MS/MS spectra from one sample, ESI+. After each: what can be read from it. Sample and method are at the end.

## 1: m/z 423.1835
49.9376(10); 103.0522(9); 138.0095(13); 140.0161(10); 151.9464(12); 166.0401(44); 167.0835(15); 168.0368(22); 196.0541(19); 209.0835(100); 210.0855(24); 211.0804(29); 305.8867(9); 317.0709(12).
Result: Likely formula C25H27ClN2O2 ([M+H]+, ion C25H28ClN2O2+). RT 4.4 min.
Chance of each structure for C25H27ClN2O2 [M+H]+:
  Oc1ccccc1C(c1ccccc1)C(O)CN1CCN(c2cccc(Cl)c2)CC1 (in silico) 0.08
  OC(CN1CCN(c2cccc(Cl)c2)CC1)C(O)(c1ccccc1)c1ccccc1 (in silico) 0.07
  OC(CN1CCN(c2ccc(Cl)cc2)CC1)C(O)(c1ccccc1)c1ccccc1 0.06
  [O-][N+]1(CC(O)C(c2ccccc2)c2ccccc2)CCN(c2cccc(Cl)c2)CC1 (in silico) 0.03
  not listed 0.76
Peak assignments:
  m/z 103.0522 C8H7+
  m/z 138.0095 C7H5ClN+
  m/z 166.0401 C9H9ClN+
  m/z 196.0541 C10H11ClNO+
  m/z 209.0835 C11H14ClN2+

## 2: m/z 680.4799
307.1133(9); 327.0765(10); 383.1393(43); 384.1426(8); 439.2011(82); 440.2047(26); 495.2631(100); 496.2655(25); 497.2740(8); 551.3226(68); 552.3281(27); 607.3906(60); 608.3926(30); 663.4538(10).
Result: Composition C42H67NO4P+; not identified further. Class: Organic phosphoric acids and derivatives. RT 8.2 min.
Peak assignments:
  m/z 307.1133 C23H15O+
  m/z 383.1393 C22H24O4P+
  m/z 439.2011 C26H32O4P+
  m/z 495.2631 C30H40O4P+ (C12H27N lost)
  m/z 551.3226 C34H48O4P+ (C8H19N lost)
  m/z 607.3906 C38H56O4P+ (C4H11N lost)
  m/z 663.4538 C42H64O4P+ (NH3 lost)

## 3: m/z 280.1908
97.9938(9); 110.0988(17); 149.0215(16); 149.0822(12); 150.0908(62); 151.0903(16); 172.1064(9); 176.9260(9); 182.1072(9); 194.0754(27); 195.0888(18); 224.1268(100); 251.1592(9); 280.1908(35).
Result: Composition C16H26NO3+; not identified further. RT 5.8 min.
Peak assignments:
  m/z 149.0215 C8H5O3+ (C8H21N lost)
  m/z 150.0908 C9H12NO+ (C7H14O2 lost)
  m/z 224.1268 C12H18NO3+ (C4H8 lost)
  m/z 280.1908 precursor

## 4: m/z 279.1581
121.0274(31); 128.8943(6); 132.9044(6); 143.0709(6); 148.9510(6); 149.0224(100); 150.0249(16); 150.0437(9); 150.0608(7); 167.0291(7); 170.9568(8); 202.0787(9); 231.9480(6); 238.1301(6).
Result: Likely formula C16H22O4 ([M+H]+, ion C16H23O4+). Class: Benzene and substituted derivatives. RT 6.2 min.
Chance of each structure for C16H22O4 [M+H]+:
  Octyl hydrogen phthalate, CCCCCCCCOC(=O)c1ccccc1C(=O)O 0.21
  Diisobutyl phthalate, CC(C)COC(=O)c1ccccc1C(=O)OCC(C)C 0.06
  Dibutyl phthalate, CCCCOC(=O)c1ccccc1C(=O)OCCCC 0.05
  Butyl isobutyl phthalate, CCCCOC(=O)c1ccccc1C(=O)OCC(C)C 0.03
  not listed 0.65
Peak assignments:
  m/z 121.0274 C7H5O2+ (C9H18O2 lost)
  m/z 143.0709 C7H11O3+ (C9H12O lost)
  m/z 149.0224 C8H5O3+ (C8H18O lost)

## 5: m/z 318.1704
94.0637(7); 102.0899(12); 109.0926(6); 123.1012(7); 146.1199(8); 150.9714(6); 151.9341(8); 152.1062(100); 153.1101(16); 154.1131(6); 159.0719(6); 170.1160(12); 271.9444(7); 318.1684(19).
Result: Composition C18H24NO4+; not identified further. Class: Hydroxy acids and derivatives. RT 3.0 min.
Peak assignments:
  m/z 94.0637 C6H8N+
  m/z 102.0899 C5H12NO+
  m/z 152.1062 C9H14NO+ (C9H10O3 lost)
  m/z 170.1160 C9H16NO2+ (C9H8O2 lost)
  m/z 318.1684 precursor

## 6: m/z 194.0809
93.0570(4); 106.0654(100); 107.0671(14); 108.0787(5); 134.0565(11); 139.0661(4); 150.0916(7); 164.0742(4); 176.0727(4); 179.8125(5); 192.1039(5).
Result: Likely formula C10H11NO3 ([M+H]+, ion C10H12NO3+). RT 3.0 min.
Chance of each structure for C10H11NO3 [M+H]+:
  actarit, CC(=O)Nc1ccc(CC(=O)O)cc1 0.07
  4-anilino-3-oxobutanoic acid, O=C(O)CC(=O)CNc1ccccc1 0.03
  not listed 0.90
Peak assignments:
  m/z 106.0654 C7H8N+ (C3H4O3 lost)
  m/z 108.0787 C7H10N+ (C3H2O3 lost)
  m/z 150.0916 C9H12NO+ (CO2 lost)

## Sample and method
MS platform: maXis
Study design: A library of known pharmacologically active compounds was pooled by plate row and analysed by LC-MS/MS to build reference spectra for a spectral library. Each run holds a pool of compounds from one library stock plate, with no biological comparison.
Preparation in this study: Stock compounds (10 mM DMSO) pooled per row into methanol, diluted to 10 µM; Kinetex C18 column, 7 min water-acetonitrile gradient with 0.1% formic acid; Bruker maXis qTOF, positive ESI, data-dependent MS/MS.
Sample: extract: methanol; run type: standard; dose: 10 µM
Title: NIH Pharmacologically Active Library
MassIVE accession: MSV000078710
